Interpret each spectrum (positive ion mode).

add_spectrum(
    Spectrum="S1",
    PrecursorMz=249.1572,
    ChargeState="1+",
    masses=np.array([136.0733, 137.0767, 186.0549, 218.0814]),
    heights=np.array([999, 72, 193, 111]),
    ion=["C6H11NNaO+ (C6H11NO lost)", "", "", ""]
)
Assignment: The ion is C12H22N2NaO2+. This ion alone may not settle the call. Retention time: 65 s.

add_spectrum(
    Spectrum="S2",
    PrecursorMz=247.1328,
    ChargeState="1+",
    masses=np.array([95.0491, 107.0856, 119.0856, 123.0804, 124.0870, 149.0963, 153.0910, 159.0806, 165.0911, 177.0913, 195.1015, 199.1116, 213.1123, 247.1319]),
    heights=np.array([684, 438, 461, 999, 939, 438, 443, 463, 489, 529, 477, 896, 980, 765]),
    ion=["C6H7O+ (C9H12O2 lost)", "C8H11+ (C7H8O3 lost)", "C9H11+ (C6H8O3 lost)", "C8H11O+ (C7H8O2 lost)", "", "C10H13O+ (C5H6O2 lost)", "C9H13O2+ (C6H6O lost)", "C11H11O+ (C4H8O2 lost)", "C10H13O2+ (C5H6O lost)", "C11H13O2+ (C4H6O lost)", "C11H15O3+ (C4H4 lost)", "C14H15O+ (CH4O2 lost)", "", "C15H19O3+ precursor"]
)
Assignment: The ion is C15H19O3+. Retention time: 113 s.

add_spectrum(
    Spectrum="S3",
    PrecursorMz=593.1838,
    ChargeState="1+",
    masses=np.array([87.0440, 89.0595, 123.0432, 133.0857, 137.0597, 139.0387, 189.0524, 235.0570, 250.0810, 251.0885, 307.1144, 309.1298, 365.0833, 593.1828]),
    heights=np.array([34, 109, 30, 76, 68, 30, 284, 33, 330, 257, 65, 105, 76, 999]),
    ion=["C4H7O2+", "C4H9O2+", "C7H7O2+", "C6H13O3+", "C8H9O2+", "C7H7O3+", "C9H10NaO3+", "C10H12NaO5+", "C11H15NaO5+•", "C11H16NaO5+", "C14H20NaO6+", "C14H22NaO6+", "C15H18NaO9+", "C26H34NaO14+ precursor"]
)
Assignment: Ion C26H34NaO14+, likely [M+Na]+ of C26H34O14; structure open. Retention time: 118 s.
Possible structures for C26H34O14 [M+Na]+ (probability): 0.19 COc1cc(C(=O)OCC2OC(Oc3c(OC)cc(CC(O)CO)cc3OC)C(O)C(O)C2O)cc(OC)c1O (in silico); 0.81 something else

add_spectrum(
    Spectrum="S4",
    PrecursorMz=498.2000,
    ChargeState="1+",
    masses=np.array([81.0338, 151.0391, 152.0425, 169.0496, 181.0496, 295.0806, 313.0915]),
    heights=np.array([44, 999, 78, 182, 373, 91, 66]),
    ion=["C5H5O+", "C8H7O3+", "", "C8H9O4+", "C9H9O4+", "C14H15O7+", "C14H17O8+ (C9H15NO3 lost)"]
)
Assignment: Ion C23H32NO11+, likely [M+NH4]+ of C23H28O11; structure open. Class: Tannins. Retention time: 132 s.

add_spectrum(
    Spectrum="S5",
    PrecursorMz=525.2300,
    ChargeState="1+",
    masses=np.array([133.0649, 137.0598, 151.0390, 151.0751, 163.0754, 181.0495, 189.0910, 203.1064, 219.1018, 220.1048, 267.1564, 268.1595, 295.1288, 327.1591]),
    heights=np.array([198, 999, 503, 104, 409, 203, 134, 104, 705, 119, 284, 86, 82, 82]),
    ion=["C9H9O+", "C8H9O2+", "C8H7O3+", "C9H11O2+", "C10H11O2+", "C9H9O4+", "C12H13O2+", "C13H15O2+", "C13H15O3+", "", "", "", "", "C20H23O4+ (C6H14O7 lost)"]
)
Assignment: Ion C26H37O11+, likely [M+H]+ of C26H36O11; structure open. Class: Lignan glycosides. Retention time: 132 s.
Possible structures for C26H36O11 [M+H]+ (probability): 0.27 Secoisolariciresinol monoglucoside, COc1cc(CC(CO)C(COC2OC(CO)C(O)C(O)C2O)Cc2ccc(O)c(OC)c2)ccc1O; 0.73 something else

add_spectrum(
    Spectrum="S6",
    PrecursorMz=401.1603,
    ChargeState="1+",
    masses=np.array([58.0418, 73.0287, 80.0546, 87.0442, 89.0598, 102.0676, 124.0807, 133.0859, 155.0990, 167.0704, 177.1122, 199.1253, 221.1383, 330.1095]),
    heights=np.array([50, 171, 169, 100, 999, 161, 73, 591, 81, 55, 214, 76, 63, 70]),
    ion=["", "C3H5O2+", "", "C4H7O2+", "C4H9O2+", "", "", "C6H13O3+", "", "C9H11O3+", "C8H17O4+", "", "", ""]
)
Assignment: Ion C22H25O7+, likely [M+H]+ of C22H24O7; structure open. Retention time: 135 s.

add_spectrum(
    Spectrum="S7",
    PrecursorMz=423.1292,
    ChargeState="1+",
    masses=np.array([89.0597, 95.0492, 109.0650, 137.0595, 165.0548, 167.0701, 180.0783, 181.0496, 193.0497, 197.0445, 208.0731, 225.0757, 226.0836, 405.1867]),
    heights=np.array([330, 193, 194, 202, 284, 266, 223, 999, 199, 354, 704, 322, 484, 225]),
    ion=["C4H9O2+", "C6H7O+", "C7H9O+", "C8H9O2+", "C9H9O3+", "C9H11O3+", "C10H12O3+•", "C9H9O4+", "C10H9O4+", "C9H9O5+", "C11H12O4+•", "C11H13O5+ (C9H10O5 lost)", "C11H14O5+•", ""]
)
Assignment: Ion C20H23O10+, likely [M+H]+ of C20H22O10; structure open. Retention time: 142 s.
Possible structures for C20H22O10 [M+H]+ (probability): 0.47 COc1cc(C(=O)C(CO)Oc2c(OC)cc(C(=O)O)cc2OC)cc(OC)c1O; 0.53 something else

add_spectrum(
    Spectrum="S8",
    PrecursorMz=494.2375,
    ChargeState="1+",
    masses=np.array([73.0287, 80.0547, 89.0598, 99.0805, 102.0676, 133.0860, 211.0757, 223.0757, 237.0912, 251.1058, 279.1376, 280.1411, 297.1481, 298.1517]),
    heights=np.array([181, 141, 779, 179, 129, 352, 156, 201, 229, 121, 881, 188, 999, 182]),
    ion=["C3H5O2+", "", "C4H9O2+", "C6H11O+", "", "C6H13O3+", "C14H11O2+", "C15H11O2+", "C16H13O2+", "C17H15O2+", "", "", "C19H21O3+ (C6H15NO6 lost)", ""]
)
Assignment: Ion C25H36NO9+, likely [M+NH4]+ of C25H32O9; structure open. Retention time: 144 s.

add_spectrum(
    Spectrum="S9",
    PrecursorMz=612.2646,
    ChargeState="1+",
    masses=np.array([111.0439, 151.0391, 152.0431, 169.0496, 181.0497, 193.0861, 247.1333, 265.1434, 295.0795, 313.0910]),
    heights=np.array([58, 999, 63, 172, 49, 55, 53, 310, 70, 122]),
    ion=["C6H7O2+", "C8H7O3+", "", "C8H9O4+", "C9H9O4+", "C11H13O3+", "C15H19O3+", "C15H21O4+", "", "C14H17O8+"]
)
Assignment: Ion C29H42NO13+, likely [M+NH4]+ of C29H38O13; structure open. Retention time: 147 s.
Possible structures for C29H38O13 [M+NH4]+ (probability): 0.44 COc1cc(C(=O)OCC2OC(OC3CC4(C)COC(C)(C3)C4(O)C=CC(C)=CC(=O)O)C(O)C(O)C2O)ccc1O; 0.56 something else

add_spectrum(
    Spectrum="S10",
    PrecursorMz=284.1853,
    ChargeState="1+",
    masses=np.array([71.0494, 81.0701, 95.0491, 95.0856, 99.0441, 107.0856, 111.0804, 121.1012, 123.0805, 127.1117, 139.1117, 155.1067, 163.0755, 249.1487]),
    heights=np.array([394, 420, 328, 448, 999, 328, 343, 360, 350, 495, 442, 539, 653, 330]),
    ion=["C4H7O+", "C6H9+", "C6H7O+ (C9H19NO3 lost)", "C7H11+ (C8H15NO4 lost)", "C5H7O2+ (C10H19NO2 lost)", "C8H11+ (C7H15NO4 lost)", "C7H11O+ (C8H15NO3 lost)", "C9H13+ (C6H13NO4 lost)", "C8H11O+ (C7H15NO3 lost)", "C8H15O+ (C7H11NO3 lost)", "C9H15O+ (C6H11NO3 lost)", "C9H15O2+ (C6H11NO2 lost)", "", "C15H21O3+ (H2O + NH3 lost)"]
)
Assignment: The ion is C15H26NO4+. Class: Benzene and substituted derivatives. Retention time: 174 s.

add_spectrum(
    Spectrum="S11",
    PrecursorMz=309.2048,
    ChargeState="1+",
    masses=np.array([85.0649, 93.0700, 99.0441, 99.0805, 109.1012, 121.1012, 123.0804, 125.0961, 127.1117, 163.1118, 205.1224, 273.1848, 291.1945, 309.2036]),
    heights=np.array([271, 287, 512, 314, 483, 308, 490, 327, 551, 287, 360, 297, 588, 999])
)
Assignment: No confident match or formula. Retention time: 182 s.

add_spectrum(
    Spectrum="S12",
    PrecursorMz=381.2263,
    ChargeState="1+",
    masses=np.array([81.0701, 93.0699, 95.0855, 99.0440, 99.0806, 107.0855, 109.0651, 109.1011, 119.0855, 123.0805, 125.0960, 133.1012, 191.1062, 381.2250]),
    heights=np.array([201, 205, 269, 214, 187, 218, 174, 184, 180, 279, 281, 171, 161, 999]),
    ion=["C6H9+", "C7H9+", "C7H11+", "C5H7O2+", "C6H11O+", "C8H11+", "C7H9O+", "C8H13+", "C9H11+", "C8H11O+", "C8H13O+", "C10H13+", "C12H15O2+ (C9H18O4 lost)", "C21H33O6+ precursor"]
)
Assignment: Tentative composition C21H33O6+. Retention time: 192 s.

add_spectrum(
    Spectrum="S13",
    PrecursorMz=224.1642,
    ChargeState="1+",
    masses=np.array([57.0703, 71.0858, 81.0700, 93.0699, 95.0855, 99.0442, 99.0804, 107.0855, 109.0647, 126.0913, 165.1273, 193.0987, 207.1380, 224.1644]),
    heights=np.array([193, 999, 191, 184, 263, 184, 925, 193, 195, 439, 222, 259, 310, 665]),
    ion=["C4H9+ (C9H13NO2 lost)", "C5H11+ (C8H11NO2 lost)", "C6H9+ (C7H13NO2 lost)", "C7H9+ (C6H13NO2 lost)", "C7H11+ (C6H11NO2 lost)", "C5H7O2+ (C8H15N lost)", "C6H11O+ (C7H11NO lost)", "C8H11+ (C5H11NO2 lost)", "C7H9O+ (C6H13NO lost)", "C7H12NO+ (C6H10O lost)", "C11H17O+ (C2H5NO lost)", "", "C13H19O2+ (NH3 lost)", "C13H22NO2+ precursor"]
)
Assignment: The ion is C13H22NO2+. Retention time: 209 s.

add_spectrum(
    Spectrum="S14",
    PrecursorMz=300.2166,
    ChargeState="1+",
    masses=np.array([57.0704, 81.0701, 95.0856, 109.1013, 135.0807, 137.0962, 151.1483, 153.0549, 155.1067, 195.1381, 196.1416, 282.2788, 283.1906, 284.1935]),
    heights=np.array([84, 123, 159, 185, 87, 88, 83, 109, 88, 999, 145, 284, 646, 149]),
    ion=["C4H9+", "C6H9+", "C7H11+", "C8H13+ (C8H17NO4 lost)", "C9H11O+ (C7H19NO3 lost)", "C9H13O+ (C7H17NO3 lost)", "C11H19+ (C5H11NO4 lost)", "C8H9O3+ (C8H21NO lost)", "C9H15O2+ (C7H15NO2 lost)", "C12H19O2+ (C4H11NO2 lost)", "", "", "C16H27O4+ (NH3 lost)", ""]
)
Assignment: Ion C16H30NO4+, likely [M+NH4]+ of C16H26O4; structure open. Retention time: 240 s.

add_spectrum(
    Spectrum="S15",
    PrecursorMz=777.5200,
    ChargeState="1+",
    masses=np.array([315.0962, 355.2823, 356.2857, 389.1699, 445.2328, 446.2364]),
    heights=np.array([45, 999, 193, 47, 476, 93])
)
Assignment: Unknown. Retention time: 283 s.

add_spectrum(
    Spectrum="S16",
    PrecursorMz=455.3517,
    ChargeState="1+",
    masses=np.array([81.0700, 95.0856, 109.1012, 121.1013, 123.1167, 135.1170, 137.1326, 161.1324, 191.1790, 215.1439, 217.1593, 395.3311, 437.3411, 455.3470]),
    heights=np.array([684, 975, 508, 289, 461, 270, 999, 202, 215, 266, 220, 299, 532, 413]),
    ion=["C6H9+", "C7H11+", "C8H13+", "C9H13+", "C9H15+", "C10H15+", "C10H17+", "C12H17+", "C14H23+", "C15H19O+", "C15H21O+", "C28H43O+ (C2H4O2 lost)", "C30H45O2+ (H2O lost)", "C30H47O3+ precursor"]
)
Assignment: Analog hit: Platanic acid | CC(=O)C1CCC2(C(=O)O)CCC3(C)C(CCC4C5(C)CCC(O)C(C)(C)C5CCC43C)C12 | [M+H-H2O]+ | delta +14.0157 | +CH2. Ion formula C30H47O3+. Most simply one more CH2 (methylated form or homolog), position undetermined. The scaffold is a hypothesis. Retention time: 326 s.

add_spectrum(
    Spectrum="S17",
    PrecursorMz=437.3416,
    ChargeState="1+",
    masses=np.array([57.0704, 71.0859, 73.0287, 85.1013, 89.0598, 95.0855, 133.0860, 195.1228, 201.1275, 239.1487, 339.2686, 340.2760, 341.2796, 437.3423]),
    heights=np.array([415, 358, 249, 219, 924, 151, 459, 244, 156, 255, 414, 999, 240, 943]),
    ion=["C4H9+", "C5H11+", "C3H5O2+", "C6H13+", "", "C7H11+", "", "", "C14H17O+", "", "C24H35O+ (C6H10O lost)", "C24H36O+•", "", "C30H45O2+ precursor"]
)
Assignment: The ion is C30H45O2+. This ion alone may not settle the call. Retention time: 328 s.

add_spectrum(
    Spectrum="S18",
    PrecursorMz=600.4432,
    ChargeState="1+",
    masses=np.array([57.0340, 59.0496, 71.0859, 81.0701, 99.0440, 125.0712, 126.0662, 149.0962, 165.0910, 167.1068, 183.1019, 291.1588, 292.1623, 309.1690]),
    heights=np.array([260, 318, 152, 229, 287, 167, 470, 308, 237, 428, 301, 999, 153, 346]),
    ion=["C3H5O+", "C3H7O+", "C5H11+", "C6H9+", "C5H7O2+", "", "", "C10H13O+", "C10H13O2+", "C10H15O2+", "C10H15O3+", "C17H23O4+", "", "C17H25O5+"]
)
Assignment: Ion C33H62NO8+, likely [M+NH4]+ of C33H58O8; structure open. Retention time: 338 s.

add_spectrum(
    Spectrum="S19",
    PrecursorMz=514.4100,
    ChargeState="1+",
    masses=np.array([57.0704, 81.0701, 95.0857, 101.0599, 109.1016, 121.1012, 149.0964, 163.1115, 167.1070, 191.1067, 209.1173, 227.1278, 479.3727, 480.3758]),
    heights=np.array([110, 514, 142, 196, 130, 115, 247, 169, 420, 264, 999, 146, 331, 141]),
    ion=["C4H9+", "C6H9+", "C7H11+", "C5H9O2+", "C8H13+", "C9H13+", "C10H13O+", "C11H15O+", "C10H15O2+", "C12H15O2+", "C12H17O3+", "C12H19O4+", "C29H51O5+ (H2O + NH3 lost)", ""]
)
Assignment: Ion C29H56NO6+, likely [M+NH4]+ of C29H52O6; structure open. Retention time: 338 s.

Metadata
Sample origin: Homo sapiens
Mass spectrometer: Q Exactive
Method: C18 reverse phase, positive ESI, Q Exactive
Material: arm skin swab
Time: day 2
Extract: ethanol-water (9:1)
Accession: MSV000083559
